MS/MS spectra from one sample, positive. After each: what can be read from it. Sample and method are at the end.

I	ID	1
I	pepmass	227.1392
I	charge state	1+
- 55.0548 <5> C4H7+
- 70.0654 <12> C4H8N+
- 82.0654 <3> C5H8N+
- 84.0446 <7> C4H6NO+
- 84.0808 <8> C5H10N+
- 87.0440 <9> C4H7O2+
- 96.0447 <3> C5H6NO+
- 100.0754 <5> C5H10NO+
- 101.0594 <12> C5H9O2+
- 108.0440 <3> C6H6NO+
- 110.0716 <5>
- 116.0705 <20> C5H10NO2+
- 122.0600 <3> C7H8NO+
- 126.0544 <6> C6H8NO2+
- 127.0866 <8> C6H11N2O+
- 128.1071 <3> C7H14NO+ loss of C4H5NO2
- 140.0703 <3> C7H10NO2+ loss of C4H9NO
- 141.1020 <10> C7H13N2O+ loss of C4H6O2
- 181.0970 <10> C9H13N2O2+ loss of C2H6O
- 182.0811 <7> C9H12NO3+ loss of C2H7N
- 184.1327 <5> C10H18NO2+ loss of HNCO
- 191.0812 <3>
- 209.0921 <10>
- 209.1284 <20> C11H17N2O2+ loss of H2O
- 210.0761 <5>
- 210.1115 <4>
- 210.1485 <4>
- 227.1388 <100> C11H19N2O3+ (precursor)
-> Likely formula C11H18N2O3 ([M+H]+, ion C11H19N2O3+). Confidence 0.79. RT 26 s.

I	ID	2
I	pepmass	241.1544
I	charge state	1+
- 55.0548 <4> C4H7+
- 70.0654 <2> C4H8N+
- 82.0655 <3> C5H8N+
- 83.0605 <12> C4H7N2+
- 84.0447 <3> C4H6NO+
- 84.0811 <2> C5H10N+
- 101.0595 <6> C5H9O2+
- 124.0758 <3> C7H10NO+
- 129.1021 <3> C6H13N2O+
- 140.0704 <2> C7H10NO2+
- 141.1023 <17> C7H13N2O+
- 146.0923 <2>
- 152.0703 <3> C8H10NO2+ loss of C4H11NO
- 164.0699 <2> C9H10NO2+ loss of C3H11NO
- 196.1446 <5>
- 223.1094 <4>
- 223.1433 <3> C12H19N2O2+ loss of H2O
- 224.0908 <3>
- 241.1549 <100> C12H21N2O3+ (precursor)
-> Ion formula C12H21N2O3+; adduct and structure open. Confidence 0.99. RT 30 s.

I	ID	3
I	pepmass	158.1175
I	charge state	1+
- 58.0656 <11> C3H8N+
- 60.0561 <1>
- 70.0654 <8> C4H8N+ loss of C4H8O2
- 84.0811 <1> C5H10N+ loss of C3H6O2
- 85.0650 <1> C5H9O+ loss of C3H7NO
- 86.0604 <1> C4H8NO+ loss of C4H8O
- 87.0440 <1> C4H7O2+ loss of C4H9N
- 90.9766 <2>
- 95.0604 <2>
- 98.0601 <2> C5H8NO+ loss of C3H8O
- 98.0965 <22> C6H12N+ loss of C2H4O2
- 100.0756 <2> C5H10NO+ loss of C3H6O
- 102.0911 <2> C5H12NO+ loss of C3H4O
- 109.0758 <1>
- 111.0916 <1>
- 112.0757 <3> C6H10NO+ loss of C2H6O
- 112.0871 <1>
- 112.1118 <1> C7H14N+ loss of CH2O2
- 113.0710 <3>
- 115.0865 <1>
- 116.0706 <2> C5H10NO2+ loss of C3H6
- 123.1169 <2>
- 125.0025 <1>
- 136.0007 <1>
- 139.0863 <2>
- 140.0704 <1>
- 140.1067 <2> C8H14NO+ loss of H2O
- 158.1176 <100> C8H16NO2+ (precursor)
-> Likely formula C8H15NO2 ([M+H]+, ion C8H16NO2+). Confidence 0.77. RT 18 s.

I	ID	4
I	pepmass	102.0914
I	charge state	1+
- 55.0076 <1>
- 56.0499 <2>
- 56.9653 <9>
- 57.0340 <4> C3H5O+ loss of C2H7N
- 57.0704 <48> C4H9+ loss of CH3NO
- 58.0738 <1>
- 60.0449 <1>
- 60.9580 <1>
- 71.9520 <1>
- 74.0603 <22> C3H8NO+ loss of C2H4
- 74.0967 <3> C4H12N+ loss of CO
- 78.9973 <4>
- 84.0809 <2> C5H10N+ loss of H2O
- 84.9599 <29>
- 85.0649 <9> C5H9O+ loss of NH3
- 97.0076 <26>
- 102.0914 <100> C5H12NO+ (precursor)
-> Ion formula C5H12NO+; adduct and structure open. Confidence 1.00. RT 54 s.

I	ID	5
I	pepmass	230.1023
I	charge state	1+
- 69.0702 <5> C5H9+
- 70.0654 <15> C4H8N+
- 84.9599 <2>
- 86.0965 <100> C5H12N+
- 87.0997 <5>
- 100.0757 <3>
- 116.0706 <84> C5H10NO2+
- 117.0740 <8>
- 138.0911 <12> C8H12NO+ loss of C2H4O4
- 166.0863 <8> C9H12NO2+ loss of CH2O2 + H2O
- 184.0966 <17> C9H14NO3+ loss of CH2O2
- 198.1232 <3>
- 212.0919 <8> C10H14NO4+ loss of H2O
- 212.1639 <2>
-> Ion formula C10H16NO5+; adduct and structure open. Confidence 0.99. RT 41 s.

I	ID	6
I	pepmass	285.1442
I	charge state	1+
- 59.0284 <4>
- 70.0655 <11> C4H8N+
- 72.0813 <7> C4H10N+
- 81.0451 <11> C4H5N2+
- 83.0493 <9> C5H7O+
- 84.0810 <6> C5H10N+
- 101.0598 <15> C5H9O2+
- 110.0716 <9>
- 127.0504 <33> C5H7N2O2+
- 129.1018 <5> C6H13N2O+
- 130.0861 <5> C6H12NO2+
- 142.0863 <19> C7H12NO2+
- 164.0703 <5> C9H10NO2+
- 167.0818 <7> C8H11N2O2+
- 187.1348 <5>
- 238.8789 <5>
- 239.1015 <7>
- 239.1383 <10> C12H19N2O3+ loss of CH2O2
- 241.0380 <5>
- 258.1344 <5> C12H20NO5+ loss of HCN
- 267.1351 <14>
- 285.1450 <100> C13H21N2O5+ (precursor)
-> Tentative composition C13H21N2O5+. Confidence 0.79. RT 26 s.

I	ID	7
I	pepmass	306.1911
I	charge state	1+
- 62.0604 <15> C2H8NO+
- 70.0656 <5> C4H8N+
- 114.0552 <5> C5H8NO2+
- 132.0652 <20> C5H10NO3+
- 210.1489 <25> C12H20NO2+ loss of C2H8O4
- 228.1596 <69> C12H22NO3+ loss of C2H6O3
- 246.1700 <62> C12H24NO4+ loss of C2H4O2
- 252.1585 <19> C14H22NO3+ loss of 3 H2O
- 270.1701 <12> C14H24NO4+ loss of 2 H2O
- 288.1796 <8>
- 306.1912 <100> C14H28NO6+ (precursor)
-> Likely formula C14H27NO6 ([M+H]+, ion C14H28NO6+). Confidence 0.99. RT 132 s.

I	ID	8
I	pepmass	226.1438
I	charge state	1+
- 70.0654 <11> C4H8N+
- 82.0654 <16> C5H8N+
- 84.0446 <10> C4H6NO+
- 90.9765 <7>
- 97.0285 <8> C5H5O2+
- 101.0597 <12> C5H9O2+
- 110.0603 <6> C6H8NO+
- 116.0705 <12> C5H10NO2+
- 122.0601 <7> C7H8NO+
- 126.0550 <18> C6H8NO2+
- 131.0854 <7> C10H11+ loss of C2H9NO3
- 149.0961 <50> C10H13O+ loss of C2H7NO2
- 162.0910 <10> C10H12NO+ loss of C2H8O2
- 163.1121 <20> C11H15O+ loss of CH5NO2
- 164.0711 <7> C9H10NO2+ loss of C3H10O
- 166.0494 <7>
- 166.0863 <12> C9H12NO2+ loss of C3H8O
- 166.1227 <27> C10H16NO+ loss of C2H4O2
- 180.0654 <16>
- 180.1017 <8> C10H14NO2+ loss of C2H6O
- 180.1355 <6>
- 181.0976 <11>
- 182.0815 <7> C9H12NO3+ loss of C3H8
- 208.1078 <17>
- 208.1339 <6> C12H18NO2+ loss of H2O
- 209.0922 <24>
- 209.1147 <9>
- 226.1427 <100> C12H20NO3+ (precursor)
-> Ion formula C12H20NO3+; adduct and structure open. Confidence 0.97. RT 32 s.

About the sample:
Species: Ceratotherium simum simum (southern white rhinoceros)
MS platform: Q Exactive
Setting: zoo
Sex: female
Method: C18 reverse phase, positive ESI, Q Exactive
Extract: methanol-water (1:1)
Health: healthy
Material: feces
Latitude and longitude as deposited: 32.88 N, 117.23 W
Data set: SD Zoo - Rhino fecal samples 2019
